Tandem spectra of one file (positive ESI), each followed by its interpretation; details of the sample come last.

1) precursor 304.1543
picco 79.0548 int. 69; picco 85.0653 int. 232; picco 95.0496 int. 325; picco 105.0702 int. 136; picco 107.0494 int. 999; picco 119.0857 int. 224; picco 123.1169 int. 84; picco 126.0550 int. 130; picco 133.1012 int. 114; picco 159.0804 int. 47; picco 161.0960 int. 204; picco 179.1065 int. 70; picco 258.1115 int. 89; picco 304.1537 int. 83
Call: Ion C17H22NO4+, likely [M+H]+ of C17H21NO4; structure open. Retention time: 9.1 min.
Peak assignments: 79.0548: C6H7+; 85.0653: C5H9O+; 95.0496: C6H7O+; 105.0702: C8H9+; 107.0494: C7H7O+; 119.0857: C9H11+; 123.1169: C9H15+; 126.0550: C6H8NO2+; 133.1012: C10H13+; 159.0804: C11H11O+; 161.0960: C11H13O+; 179.1065: C11H15O2+; 304.1537: C17H22NO4+ (precursor)

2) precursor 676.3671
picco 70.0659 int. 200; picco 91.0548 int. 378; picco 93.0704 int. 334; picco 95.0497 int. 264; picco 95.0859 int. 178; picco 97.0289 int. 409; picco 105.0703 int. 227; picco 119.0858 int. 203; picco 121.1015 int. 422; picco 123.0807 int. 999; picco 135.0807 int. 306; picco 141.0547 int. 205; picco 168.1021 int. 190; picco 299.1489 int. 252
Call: The ion is C36H54NO11+. Retention time: 9.1 min.
Peak assignments: 70.0659: C4H8N+; 91.0548: C7H7+; 93.0704: C7H9+; 95.0497: C6H7O+; 95.0859: C7H11+; 97.0289: C5H5O2+; 105.0703: C8H9+; 119.0858: C9H11+; 121.1015: C9H13+; 123.0807: C8H11O+; 135.0807: C9H11O+; 141.0547: C7H9O3+; 168.1021: C9H14NO2+; 299.1489: C15H23O6+

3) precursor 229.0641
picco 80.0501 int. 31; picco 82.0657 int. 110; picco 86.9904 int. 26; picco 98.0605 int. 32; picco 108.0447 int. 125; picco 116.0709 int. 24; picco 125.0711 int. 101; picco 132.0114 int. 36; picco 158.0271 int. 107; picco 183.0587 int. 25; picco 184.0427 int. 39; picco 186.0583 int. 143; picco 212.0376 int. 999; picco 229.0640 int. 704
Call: The ion is C9H13N2O3S+. Class: Carboxylic acids and derivatives. Retention time: 9.1 min.
Peak assignments: 82.0657: C5H8N+; 108.0447: C6H6NO+; 125.0711: C6H9N2O+; 158.0271: C6H8NO2S+ (loss of C3H5NO); 186.0583: C8H12NO2S+ (loss of HNCO); 212.0376: C9H10NO3S+ (loss of NH3); 229.0640: C9H13N2O3S+ (precursor)

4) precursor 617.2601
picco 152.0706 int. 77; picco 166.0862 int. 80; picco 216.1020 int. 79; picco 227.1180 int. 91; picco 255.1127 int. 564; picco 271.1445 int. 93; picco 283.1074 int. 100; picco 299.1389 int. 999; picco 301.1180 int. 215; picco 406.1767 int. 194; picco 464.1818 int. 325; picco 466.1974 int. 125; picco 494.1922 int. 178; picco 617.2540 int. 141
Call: Ion C33H37N4O8+, likely [M+H]+ of C33H36N4O8; structure open. Retention time: 9.2 min.
Peak assignments: 152.0706: C8H10NO2+; 166.0862: C9H12NO2+; 216.1020: C13H14NO2+; 227.1180: C14H15N2O+; 255.1127: C15H15N2O2+; 271.1445: C16H19N2O2+; 283.1074: C16H15N2O3+; 299.1389: C17H19N2O3+; 301.1180: C16H17N2O4+; 406.1767: C23H24N3O4+; 464.1818: C25H26N3O6+; 466.1974: C25H28N3O6+; 494.1922: C26H28N3O7+

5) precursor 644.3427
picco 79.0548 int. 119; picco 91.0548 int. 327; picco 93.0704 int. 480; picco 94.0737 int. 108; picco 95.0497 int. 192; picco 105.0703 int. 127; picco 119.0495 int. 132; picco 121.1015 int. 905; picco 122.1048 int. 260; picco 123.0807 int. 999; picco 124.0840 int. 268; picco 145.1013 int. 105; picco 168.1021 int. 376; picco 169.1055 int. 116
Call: The ion is C35H50NO10+. Retention time: 9.3 min.
Peak assignments: 79.0548: C6H7+; 91.0548: C7H7+; 93.0704: C7H9+; 95.0497: C6H7O+; 105.0703: C8H9+; 119.0495: C8H7O+; 121.1015: C9H13+; 123.0807: C8H11O+; 145.1013: C11H13+; 168.1021: C9H14NO2+

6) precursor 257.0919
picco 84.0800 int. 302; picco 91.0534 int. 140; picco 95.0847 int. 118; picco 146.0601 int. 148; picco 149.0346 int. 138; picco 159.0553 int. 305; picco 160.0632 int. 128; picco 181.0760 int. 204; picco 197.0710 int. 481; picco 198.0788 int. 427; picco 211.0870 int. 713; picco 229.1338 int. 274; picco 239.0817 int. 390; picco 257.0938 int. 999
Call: Ion C14H13N2O3+, likely [M+H]+ of C14H12N2O3; structure open. Retention time: 9.3 min.
Structure candidates for C14H12N2O3 [M+H]+, most likely first: 0.37 7-Hydroxy-beta-carboline-1-propionic acid, O=C(O)CCc1[nH]ccc2c1[nH]c1cc(=O)ccc12; 0.63 something else
Peak assignments: 91.0534: C7H7+; 146.0601: C9H8NO+; 149.0346: C7H5N2O2+; 159.0553: C9H7N2O+ (loss of C5H6O2); 160.0632: C9H8N2O+•; 181.0760: C12H9N2+ (loss of C2H4O3); 197.0710: C12H9N2O+ (loss of C2H4O2); 198.0788: C12H10N2O+•; 211.0870: C13H11N2O+ (loss of CH2O2); 239.0817: C14H11N2O2+ (loss of H2O); 257.0938: C14H13N2O3+ (precursor)

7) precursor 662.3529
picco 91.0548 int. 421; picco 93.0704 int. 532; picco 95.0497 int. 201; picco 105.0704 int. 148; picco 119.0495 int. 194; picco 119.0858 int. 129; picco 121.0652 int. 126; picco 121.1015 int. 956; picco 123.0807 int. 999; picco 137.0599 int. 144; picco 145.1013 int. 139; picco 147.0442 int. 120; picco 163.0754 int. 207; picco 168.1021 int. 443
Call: The ion is C35H52NO11+. This ion alone may not settle the call. Retention time: 9.3 min.
Peak assignments: 91.0548: C7H7+; 93.0704: C7H9+; 95.0497: C6H7O+; 105.0704: C8H9+; 119.0495: C8H7O+; 119.0858: C9H11+; 121.0652: C8H9O+; 121.1015: C9H13+; 123.0807: C8H11O+; 137.0599: C8H9O2+; 145.1013: C11H13+; 147.0442: C9H7O2+; 163.0754: C10H11O2+; 168.1021: C9H14NO2+

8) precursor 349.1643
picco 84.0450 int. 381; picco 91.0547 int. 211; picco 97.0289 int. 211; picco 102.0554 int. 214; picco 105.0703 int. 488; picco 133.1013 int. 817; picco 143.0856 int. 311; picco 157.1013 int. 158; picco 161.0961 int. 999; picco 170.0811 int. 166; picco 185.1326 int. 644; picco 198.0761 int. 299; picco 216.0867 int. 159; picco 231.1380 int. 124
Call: The ion is C19H25O6+. Retention time: 9.3 min.
Peak assignments: 91.0547: C7H7+; 97.0289: C5H5O2+; 105.0703: C8H9+; 133.1013: C10H13+; 143.0856: C11H11+; 157.1013: C12H13+; 161.0961: C11H13O+; 185.1326: C14H17+; 231.1380: C15H19O2+

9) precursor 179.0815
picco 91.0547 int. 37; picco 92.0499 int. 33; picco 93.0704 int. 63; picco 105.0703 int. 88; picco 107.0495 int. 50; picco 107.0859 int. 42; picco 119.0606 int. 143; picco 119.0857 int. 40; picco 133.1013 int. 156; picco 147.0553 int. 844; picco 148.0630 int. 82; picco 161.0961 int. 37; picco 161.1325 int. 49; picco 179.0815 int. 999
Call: The ion is C9H11N2O2+. Retention time: 9.5 min.
Peak assignments: 91.0547: C7H7+ (loss of C2H4N2O2); 93.0704: C7H9+ (loss of C2H2N2O2); 105.0703: C8H9+ (loss of CH2N2O2); 107.0495: C7H7O+ (loss of C2H4N2O); 107.0859: C8H11+ (loss of CN2O2); 119.0606: C7H7N2+ (loss of C2H4O2); 147.0553: C8H7N2O+ (loss of CH4O); 179.0815: C9H11N2O2+ (precursor)

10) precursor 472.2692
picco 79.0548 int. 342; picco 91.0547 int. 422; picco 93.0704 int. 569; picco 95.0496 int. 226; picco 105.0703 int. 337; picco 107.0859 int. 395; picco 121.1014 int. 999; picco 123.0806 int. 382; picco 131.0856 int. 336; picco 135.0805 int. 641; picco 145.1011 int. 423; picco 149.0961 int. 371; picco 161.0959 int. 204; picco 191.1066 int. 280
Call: The ion is C27H38NO6+. Retention time: 9.5 min.
Peak assignments: 79.0548: C6H7+; 91.0547: C7H7+; 93.0704: C7H9+; 95.0496: C6H7O+; 105.0703: C8H9+; 107.0859: C8H11+; 121.1014: C9H13+; 123.0806: C8H11O+; 131.0856: C10H11+; 135.0805: C9H11O+; 145.1011: C11H13+; 149.0961: C10H13O+; 161.0959: C11H13O+; 191.1066: C12H15O2+

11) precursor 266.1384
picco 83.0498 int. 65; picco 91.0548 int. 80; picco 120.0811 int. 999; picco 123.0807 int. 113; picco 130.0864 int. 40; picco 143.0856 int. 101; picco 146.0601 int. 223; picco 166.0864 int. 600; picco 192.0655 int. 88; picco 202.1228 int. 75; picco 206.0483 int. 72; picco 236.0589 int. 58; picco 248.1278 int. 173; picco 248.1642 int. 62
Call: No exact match. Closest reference: 3-hydroxynonanoyl phenylalanine, CCCCCCC(O)CC(=O)NC(Cc1ccccc1)C(=O)O ([M+H]+ 322.2013), shifted by -56.0626 (-C4H8). (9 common, 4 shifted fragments) So [M+H]+ of C14H19NO4. The scaffold is a hypothesis. Retention time: 9.6 min.
Peak assignments: 83.0498: C5H7O+; 120.0811: C8H10N+; 146.0601: C9H8NO+; 166.0864: C9H12NO2+; 192.0655: C10H10NO3+ (loss of C4H10O); 202.1228: C13H16NO+ (loss of CH2O2 + H2O); 248.1278: C14H18NO3+ (loss of H2O)

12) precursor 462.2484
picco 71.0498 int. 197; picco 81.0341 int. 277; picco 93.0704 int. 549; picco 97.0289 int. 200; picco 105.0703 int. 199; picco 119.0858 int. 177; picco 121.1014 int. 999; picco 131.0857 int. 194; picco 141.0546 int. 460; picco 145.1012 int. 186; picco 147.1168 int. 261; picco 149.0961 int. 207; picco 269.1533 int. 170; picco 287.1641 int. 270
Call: The ion is C25H36NO7+. Retention time: 9.7 min.
Peak assignments: 71.0498: C4H7O+; 81.0341: C5H5O+; 93.0704: C7H9+; 97.0289: C5H5O2+; 105.0703: C8H9+; 119.0858: C9H11+; 121.1014: C9H13+; 131.0857: C10H11+; 141.0546: C7H9O3+; 145.1012: C11H13+; 147.1168: C11H15+; 149.0961: C10H13O+; 269.1533: C18H21O2+; 287.1641: C18H23O3+

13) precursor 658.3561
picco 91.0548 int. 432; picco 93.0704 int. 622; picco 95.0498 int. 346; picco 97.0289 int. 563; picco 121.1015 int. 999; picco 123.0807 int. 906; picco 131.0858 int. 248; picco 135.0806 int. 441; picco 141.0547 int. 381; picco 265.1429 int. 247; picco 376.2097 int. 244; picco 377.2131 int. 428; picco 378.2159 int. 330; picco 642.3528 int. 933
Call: The ion is C36H52NO10+. Retention time: 9.7 min.
Peak assignments: 91.0548: C7H7+; 93.0704: C7H9+; 95.0498: C6H7O+; 97.0289: C5H5O2+; 121.1015: C9H13+; 123.0807: C8H11O+; 131.0858: C10H11+; 135.0806: C9H11O+; 141.0547: C7H9O3+

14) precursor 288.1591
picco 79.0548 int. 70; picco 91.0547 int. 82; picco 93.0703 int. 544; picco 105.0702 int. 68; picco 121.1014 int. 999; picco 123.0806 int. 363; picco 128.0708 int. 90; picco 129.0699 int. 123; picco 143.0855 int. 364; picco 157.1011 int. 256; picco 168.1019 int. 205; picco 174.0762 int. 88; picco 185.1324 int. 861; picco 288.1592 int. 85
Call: The ion is C17H22NO3+. Retention time: 9.8 min.
Peak assignments: 79.0548: C6H7+; 91.0547: C7H7+; 93.0703: C7H9+; 105.0702: C8H9+; 121.1014: C9H13+; 123.0806: C8H11O+; 128.0708: C6H10NO2+; 129.0699: C10H9+; 143.0855: C11H11+; 157.1011: C12H13+; 168.1019: C9H14NO2+; 185.1324: C14H17+; 288.1592: C17H22NO3+ (precursor)

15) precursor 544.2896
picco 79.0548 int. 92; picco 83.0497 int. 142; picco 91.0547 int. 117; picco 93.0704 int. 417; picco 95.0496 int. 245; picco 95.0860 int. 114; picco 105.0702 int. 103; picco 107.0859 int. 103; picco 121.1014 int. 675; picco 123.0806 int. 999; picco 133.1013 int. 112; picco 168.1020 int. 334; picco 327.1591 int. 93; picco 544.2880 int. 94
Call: The ion is C30H42NO8+. Retention time: 9.9 min.
Peak assignments: 79.0548: C6H7+; 83.0497: C5H7O+; 91.0547: C7H7+; 93.0704: C7H9+; 95.0496: C6H7O+; 95.0860: C7H11+; 105.0702: C8H9+; 107.0859: C8H11+; 121.1014: C9H13+; 123.0806: C8H11O+; 133.1013: C10H13+; 168.1020: C9H14NO2+; 327.1591: C20H23O4+; 544.2880: C30H42NO8+ (precursor)

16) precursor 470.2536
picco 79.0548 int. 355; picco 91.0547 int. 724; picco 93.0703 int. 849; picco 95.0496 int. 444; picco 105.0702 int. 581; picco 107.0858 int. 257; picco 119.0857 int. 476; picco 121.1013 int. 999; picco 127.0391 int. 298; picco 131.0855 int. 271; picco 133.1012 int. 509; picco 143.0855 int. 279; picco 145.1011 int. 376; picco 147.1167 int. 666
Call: Best ion formula, uncertain: C27H36NO6+. Retention time: 9.9 min.
Peak assignments: 79.0548: C6H7+; 91.0547: C7H7+; 93.0703: C7H9+; 95.0496: C6H7O+; 105.0702: C8H9+; 107.0858: C8H11+; 119.0857: C9H11+; 121.1013: C9H13+; 127.0391: C6H7O3+; 131.0855: C10H11+; 133.1012: C10H13+; 143.0855: C11H11+; 145.1011: C11H13+; 147.1167: C11H15+

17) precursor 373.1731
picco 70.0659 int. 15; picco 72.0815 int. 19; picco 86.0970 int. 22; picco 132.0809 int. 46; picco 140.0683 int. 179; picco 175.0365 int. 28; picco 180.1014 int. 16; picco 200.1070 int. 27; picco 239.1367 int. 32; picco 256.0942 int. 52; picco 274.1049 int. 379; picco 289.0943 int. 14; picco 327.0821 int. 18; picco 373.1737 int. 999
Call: Ion C18H26N2NaO5+, likely [M+Na]+ of C18H26N2O5; structure open. Retention time: 9.9 min.
Peak assignments: 72.0815: C4H10N+; 86.0970: C5H12N+; 132.0809: C9H10N+; 140.0683: C5H11NNaO2+; 175.0365: C8H8NaO3+; 180.1014: C10H14NO2+; 200.1070: C13H14NO+; 239.1367: C10H20N2NaO3+; 256.0942: C13H15NNaO3+; 274.1049: C13H17NNaO4+ (loss of C5H9NO); 373.1737: C18H26N2NaO5+ (precursor)

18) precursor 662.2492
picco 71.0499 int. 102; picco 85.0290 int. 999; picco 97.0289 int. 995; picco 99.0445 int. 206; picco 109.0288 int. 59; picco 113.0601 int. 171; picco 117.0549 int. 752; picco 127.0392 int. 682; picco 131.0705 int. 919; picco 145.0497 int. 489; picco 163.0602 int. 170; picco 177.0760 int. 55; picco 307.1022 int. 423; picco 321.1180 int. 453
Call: Ion C25H44NO19+, likely [M+NH4]+ of C25H40O19; structure open. Retention time: 10.0 min.
Peak assignments: 71.0499: C4H7O+; 85.0290: C4H5O2+; 97.0289: C5H5O2+; 99.0445: C5H7O2+; 109.0288: C6H5O2+; 113.0601: C6H9O2+; 117.0549: C5H9O3+; 127.0392: C6H7O3+; 131.0705: C6H11O3+; 145.0497: C6H9O4+; 163.0602: C6H11O5+; 177.0760: C7H13O5+; 307.1022: C12H19O9+; 321.1180: C13H21O9+

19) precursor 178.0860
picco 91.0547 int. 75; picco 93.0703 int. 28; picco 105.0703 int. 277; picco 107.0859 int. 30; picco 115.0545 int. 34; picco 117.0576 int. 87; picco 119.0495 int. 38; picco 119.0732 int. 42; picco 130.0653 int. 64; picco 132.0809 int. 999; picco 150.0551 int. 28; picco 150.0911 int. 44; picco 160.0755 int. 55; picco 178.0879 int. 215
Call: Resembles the [M+H]+ spectrum of 1,5-isoquinolinediol (O=c1[nH]ccc2c(O)cccc12, m/z 162.0550); the precursor differs by +CH4. (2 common, 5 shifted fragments) Ion C10H12NO2+, neutral C10H11NO2. Treat the relationship as a lead only. Retention time: 10.0 min.
Peak assignments: 91.0547: C7H7+ (loss of C3H5NO2); 93.0703: C7H9+ (loss of C3H3NO2); 105.0703: C8H9+ (loss of C2H3NO2); 107.0859: C8H11+ (loss of C2HNO2); 132.0809: C9H10N+ (loss of CH2O2); 150.0911: C9H12NO+ (loss of CO); 160.0755: C10H10NO+ (loss of H2O); 178.0879: C10H12NO2+ (precursor)

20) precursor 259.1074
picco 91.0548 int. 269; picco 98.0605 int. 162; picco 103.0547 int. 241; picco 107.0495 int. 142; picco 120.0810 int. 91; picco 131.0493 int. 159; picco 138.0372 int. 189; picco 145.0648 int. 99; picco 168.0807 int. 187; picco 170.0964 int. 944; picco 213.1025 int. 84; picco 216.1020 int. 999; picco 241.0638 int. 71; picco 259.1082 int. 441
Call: Ion C14H15N2O3+, likely [M+H]+ of C14H14N2O3; structure open. Retention time: 10.3 min.
Structure candidates for C14H14N2O3 [M+H]+, most likely first: 0.13 NC(=O)c1ccn(C(Cc2ccccc2)C(=O)O)c1 (in silico); 0.87 something else
Peak assignments: 91.0548: C7H7+; 98.0605: C5H8NO+; 103.0547: C8H7+; 107.0495: C7H7O+; 120.0810: C8H10N+; 131.0493: C9H7O+; 145.0648: C10H9O+; 168.0807: C12H10N+ (loss of C2H5NO3); 170.0964: C12H12N+ (loss of C2H3NO3); 213.1025: C13H13N2O+ (loss of CH2O2); 216.1020: C13H14NO2+ (loss of HNCO); 259.1082: C14H15N2O3+ (precursor)

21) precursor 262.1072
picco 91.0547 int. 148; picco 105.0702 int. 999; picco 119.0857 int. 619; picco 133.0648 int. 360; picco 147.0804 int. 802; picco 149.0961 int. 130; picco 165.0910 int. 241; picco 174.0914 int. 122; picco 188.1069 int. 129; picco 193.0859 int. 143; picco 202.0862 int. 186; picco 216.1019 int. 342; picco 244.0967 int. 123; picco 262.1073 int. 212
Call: The ion is C14H16NO4+. Retention time: 10.3 min.
Peak assignments: 91.0547: C7H7+; 105.0702: C8H9+; 119.0857: C9H11+; 133.0648: C9H9O+; 147.0804: C10H11O+; 149.0961: C10H13O+; 165.0910: C10H13O2+ (loss of C4H3NO2); 174.0914: C11H12NO+ (loss of C3H4O3); 188.1069: C12H14NO+ (loss of C2H2O3); 193.0859: C11H13O3+ (loss of C3H3NO); 202.0862: C12H12NO2+ (loss of C2H4O2); 216.1019: C13H14NO2+ (loss of CH2O2); 244.0967: C14H14NO3+ (loss of H2O); 262.1073: C14H16NO4+ (precursor)

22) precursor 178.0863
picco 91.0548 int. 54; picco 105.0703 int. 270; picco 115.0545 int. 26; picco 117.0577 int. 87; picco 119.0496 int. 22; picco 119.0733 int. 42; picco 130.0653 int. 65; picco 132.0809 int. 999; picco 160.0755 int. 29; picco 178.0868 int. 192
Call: The ion is C10H12NO2+. Retention time: 10.4 min.
Peak assignments: 91.0548: C7H7+ (loss of C3H5NO2); 105.0703: C8H9+ (loss of C2H3NO2); 130.0653: C9H8N+ (loss of CH4O2); 132.0809: C9H10N+ (loss of CH2O2); 178.0868: C10H12NO2+ (precursor)

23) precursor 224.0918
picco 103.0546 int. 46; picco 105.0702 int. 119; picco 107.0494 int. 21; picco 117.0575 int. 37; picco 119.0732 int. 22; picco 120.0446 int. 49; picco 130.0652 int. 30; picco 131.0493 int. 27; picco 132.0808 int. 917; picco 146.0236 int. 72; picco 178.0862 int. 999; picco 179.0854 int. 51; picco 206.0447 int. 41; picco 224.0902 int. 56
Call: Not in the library, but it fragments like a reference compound (CC(C)CC(NC(Cc1ccccc1)C(=O)O)C(=O)O) offset by -56.0626 = -C4H8. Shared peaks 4, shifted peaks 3. That gives C11H13NO4 ([M+H]+). Treat the relationship as a lead only. Retention time: 10.4 min.
Peak assignments: 103.0546: C8H7+; 105.0702: C8H9+; 131.0493: C9H7O+ (loss of C2H7NO3); 132.0808: C9H10N+ (loss of C2H4O4); 178.0862: C10H12NO2+ (loss of CH2O2); 224.0902: C11H14NO4+ (precursor)

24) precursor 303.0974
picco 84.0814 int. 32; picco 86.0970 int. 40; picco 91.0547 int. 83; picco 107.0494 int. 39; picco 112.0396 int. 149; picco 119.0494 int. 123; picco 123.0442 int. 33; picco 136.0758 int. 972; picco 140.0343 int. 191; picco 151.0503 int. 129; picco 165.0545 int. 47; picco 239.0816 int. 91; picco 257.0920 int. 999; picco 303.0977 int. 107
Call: Ion C15H15N2O5+, likely [M+H]+ of C15H14N2O5; structure open. Class: Carboxylic acids and derivatives. Retention time: 10.4 min.
Structure candidates for C15H14N2O5 [M+H]+, most likely first: 0.34 O=C(NC(Cc1ccc(O)cc1)C(=O)O)c1ncccc1O; 0.07 O=C(NC(Cc1ccc(O)cc1)C(=O)O)c1cccnc1O (in silico); 0.59 something else
Peak assignments: 91.0547: C7H7+; 112.0396: C5H6NO2+; 119.0494: C8H7O+; 136.0758: C8H10NO+; 140.0343: C6H6NO3+; 151.0503: C7H7N2O2+; 165.0545: C9H9O3+; 239.0816: C14H11N2O2+ (loss of CH2O2 + H2O); 257.0920: C14H13N2O3+ (loss of CH2O2); 303.0977: C15H15N2O5+ (precursor)

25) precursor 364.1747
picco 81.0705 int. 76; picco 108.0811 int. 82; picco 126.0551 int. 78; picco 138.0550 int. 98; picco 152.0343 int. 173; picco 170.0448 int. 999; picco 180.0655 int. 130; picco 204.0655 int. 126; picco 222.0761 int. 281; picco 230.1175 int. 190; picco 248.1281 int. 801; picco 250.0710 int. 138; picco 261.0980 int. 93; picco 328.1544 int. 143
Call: Ion C19H26NO6+, likely [M+H]+ of C19H25NO6; structure open. Retention time: 10.7 min.
Peak assignments: 81.0705: C6H9+; 108.0811: C7H10N+; 126.0551: C6H8NO2+; 138.0550: C7H8NO2+; 152.0343: C7H6NO3+; 170.0448: C7H8NO4+; 180.0655: C9H10NO3+; 204.0655: C11H10NO3+; 222.0761: C11H12NO4+; 230.1175: C14H16NO2+; 248.1281: C14H18NO3+; 250.0710: C12H12NO5+; 328.1544: C19H22NO4+ (loss of 2 H2O)

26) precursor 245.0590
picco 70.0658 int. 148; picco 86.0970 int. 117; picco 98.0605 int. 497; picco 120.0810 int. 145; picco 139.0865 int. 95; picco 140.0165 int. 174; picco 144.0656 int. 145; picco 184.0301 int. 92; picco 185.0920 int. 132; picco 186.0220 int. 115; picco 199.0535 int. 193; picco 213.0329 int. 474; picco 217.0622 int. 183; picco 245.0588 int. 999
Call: Best ion formula, uncertain: C9H13N2O4S+. Retention time: 10.8 min.
Peak assignments: 70.0658: C4H8N+; 98.0605: C5H8NO+; 120.0810: C8H10N+; 139.0865: C7H11N2O+; 140.0165: C6H6NOS+; 144.0656: C6H10NO3+; 184.0301: C7H8N2O2S+•; 185.0920: C8H13N2O3+ (loss of COS); 186.0220: C7H8NO3S+ (loss of C2H5NO); 199.0535: C8H11N2O2S+ (loss of CH2O2); 213.0329: C8H9N2O3S+ (loss of CH4O); 245.0588: C9H13N2O4S+ (precursor)

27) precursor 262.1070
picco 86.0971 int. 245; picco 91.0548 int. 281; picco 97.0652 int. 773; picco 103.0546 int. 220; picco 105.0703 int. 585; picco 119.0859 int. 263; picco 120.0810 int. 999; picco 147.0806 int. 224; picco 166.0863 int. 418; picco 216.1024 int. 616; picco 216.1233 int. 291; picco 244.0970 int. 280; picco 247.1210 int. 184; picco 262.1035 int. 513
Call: Ion C14H16NO4+, likely [M+H]+ of C14H15NO4; structure open. Class: Carboxylic acids and derivatives. Retention time: 10.8 min.
Peak assignments: 91.0548: C7H7+; 97.0652: C6H9O+; 103.0546: C8H7+; 105.0703: C8H9+; 119.0859: C9H11+; 120.0810: C8H10N+; 147.0806: C10H11O+; 166.0863: C9H12NO2+ (loss of C5H4O2); 216.1024: C13H14NO2+ (loss of CH2O2); 244.0970: C14H14NO3+ (loss of H2O)

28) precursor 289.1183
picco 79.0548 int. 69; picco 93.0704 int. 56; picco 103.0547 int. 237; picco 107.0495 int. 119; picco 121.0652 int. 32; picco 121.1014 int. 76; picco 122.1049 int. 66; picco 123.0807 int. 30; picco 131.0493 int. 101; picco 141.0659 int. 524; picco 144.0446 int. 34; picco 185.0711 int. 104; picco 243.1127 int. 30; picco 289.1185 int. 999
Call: Best ion formula, uncertain: C15H17N2O4+. This ion alone may not settle the call. Retention time: 10.8 min.
Peak assignments: 79.0548: C6H7+; 93.0704: C7H9+; 103.0547: C8H7+; 107.0495: C7H7O+; 121.0652: C8H9O+; 121.1014: C9H13+; 123.0807: C8H11O+; 131.0493: C9H7O+; 141.0659: C6H9N2O2+; 144.0446: C9H6NO+; 185.0711: C11H9N2O+; 243.1127: C14H15N2O2+ (loss of CH2O2); 289.1185: C15H17N2O4+ (precursor)

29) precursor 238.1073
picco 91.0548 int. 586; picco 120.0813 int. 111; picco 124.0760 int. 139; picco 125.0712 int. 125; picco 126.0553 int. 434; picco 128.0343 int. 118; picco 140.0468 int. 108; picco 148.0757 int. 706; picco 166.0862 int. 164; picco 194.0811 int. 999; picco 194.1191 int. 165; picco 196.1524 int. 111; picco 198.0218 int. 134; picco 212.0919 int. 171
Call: The ion is C12H16NO4+. Retention time: 11.0 min.
Peak assignments: 91.0548: C7H7+; 120.0813: C8H10N+; 124.0760: C7H10NO+; 126.0553: C6H8NO2+; 128.0343: C5H6NO3+; 140.0468: C7H8O3+•; 148.0757: C9H10NO+ (loss of C3H6O3); 166.0862: C9H12NO2+ (loss of C3H4O2); 194.0811: C10H12NO3+ (loss of C2H4O); 212.0919: C10H14NO4+ (loss of C2H2)

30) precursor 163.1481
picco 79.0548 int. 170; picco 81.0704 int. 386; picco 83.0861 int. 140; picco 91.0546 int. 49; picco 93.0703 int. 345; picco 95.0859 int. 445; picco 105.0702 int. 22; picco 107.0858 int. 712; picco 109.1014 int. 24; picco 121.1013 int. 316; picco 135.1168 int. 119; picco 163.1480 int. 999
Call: The ion is C12H19+. Retention time: 11.0 min.
Peak assignments: 79.0548: C6H7+ (loss of C6H12); 81.0704: C6H9+ (loss of C6H10); 83.0861: C6H11+ (loss of C6H8); 91.0546: C7H7+ (loss of C5H12); 93.0703: C7H9+ (loss of C5H10); 95.0859: C7H11+ (loss of C5H8); 107.0858: C8H11+ (loss of C4H8); 121.1013: C9H13+ (loss of C3H6); 135.1168: C10H15+ (loss of C2H4); 163.1480: C12H19+ (precursor)

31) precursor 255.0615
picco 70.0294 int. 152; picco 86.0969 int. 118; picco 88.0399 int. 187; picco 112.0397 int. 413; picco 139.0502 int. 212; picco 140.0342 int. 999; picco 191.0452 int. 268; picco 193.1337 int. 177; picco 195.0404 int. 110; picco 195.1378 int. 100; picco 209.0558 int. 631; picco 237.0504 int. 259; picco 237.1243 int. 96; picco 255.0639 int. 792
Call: Unassigned. Retention time: 11.0 min.

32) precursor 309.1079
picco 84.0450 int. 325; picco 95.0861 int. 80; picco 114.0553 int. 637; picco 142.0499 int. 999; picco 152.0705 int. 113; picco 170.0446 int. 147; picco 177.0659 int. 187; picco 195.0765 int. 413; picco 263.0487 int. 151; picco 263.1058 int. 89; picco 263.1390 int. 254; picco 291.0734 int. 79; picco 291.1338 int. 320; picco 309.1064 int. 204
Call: Best ion formula, uncertain: C14H17N2O6+. Retention time: 11.1 min.
Peak assignments: 84.0450: C4H6NO+; 95.0861: C7H11+; 114.0553: C5H8NO2+; 142.0499: C6H8NO3+; 152.0705: C8H10NO2+; 170.0446: C7H8NO4+; 177.0659: C9H9N2O2+; 195.0765: C9H11N2O3+; 309.1064: C14H17N2O6+ (precursor)

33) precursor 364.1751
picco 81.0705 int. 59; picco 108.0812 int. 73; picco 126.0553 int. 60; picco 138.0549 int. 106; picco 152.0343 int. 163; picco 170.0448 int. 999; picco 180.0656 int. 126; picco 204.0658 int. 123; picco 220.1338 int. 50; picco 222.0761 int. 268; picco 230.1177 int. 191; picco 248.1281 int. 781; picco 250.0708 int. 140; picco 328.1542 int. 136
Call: Ion C19H26NO6+, likely [M+H]+ of C19H25NO6; structure open. Retention time: 11.1 min.
Peak assignments: 81.0705: C6H9+; 108.0812: C7H10N+; 126.0553: C6H8NO2+; 138.0549: C7H8NO2+; 152.0343: C7H6NO3+; 170.0448: C7H8NO4+; 180.0656: C9H10NO3+; 204.0658: C11H10NO3+; 220.1338: C13H18NO2+; 222.0761: C11H12NO4+; 230.1177: C14H16NO2+; 248.1281: C14H18NO3+; 250.0708: C12H12NO5+; 328.1542: C19H22NO4+ (loss of 2 H2O)

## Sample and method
Organism or sample type: Streptomyces cattleya
MS platform: Q Exactive
Extract: methanol
Genotype: wild type
Medium: R5A
Data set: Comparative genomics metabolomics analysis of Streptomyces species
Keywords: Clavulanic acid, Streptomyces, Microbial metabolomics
